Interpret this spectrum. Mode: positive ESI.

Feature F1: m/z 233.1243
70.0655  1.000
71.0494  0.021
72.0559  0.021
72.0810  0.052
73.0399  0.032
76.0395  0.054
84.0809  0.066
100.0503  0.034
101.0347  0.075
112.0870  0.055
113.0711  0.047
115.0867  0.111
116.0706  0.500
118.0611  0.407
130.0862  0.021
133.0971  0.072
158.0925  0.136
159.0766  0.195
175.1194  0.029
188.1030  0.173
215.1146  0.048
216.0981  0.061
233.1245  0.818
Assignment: Level 3: related to the [M+H]+ ion of Targinine, CN=C(N)NCCCC(N)C(=O)O, with +CO2 (+43.9898 Da). Likely C8H16N4O4, observed as [M+H]+. Likely change: a carboxyl group added. Eluted at 1.0 min.
Peak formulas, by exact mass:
233.1245: C8H17N4O4+ (precursor)
216.0981: C8H14N3O4+ loss of NH3
215.1146: C8H15N4O3+ loss of H2O
188.1030: C7H14N3O3+ loss of CH3NO
159.0766: C6H11N2O3+ loss of C2H6N2O
158.0925: C6H12N3O2+ loss of C2H5NO2
133.0971: C5H13N2O2+
118.0611: C3H8N3O2+
116.0706: C5H10NO2+
115.0867: C5H11N2O+
112.0870: C5H10N3+
101.0347: C3H5N2O2+
72.0810: C4H10N+
71.0494: C4H7O+
70.0655: C4H8N+

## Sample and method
Species: Ampelomyces
Instrument: Q Exactive
Extract: methanol-water (1:1)
Method: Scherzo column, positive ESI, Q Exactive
Material: fungal Mycelia
Title: Tomato Endophyte Positive Mode
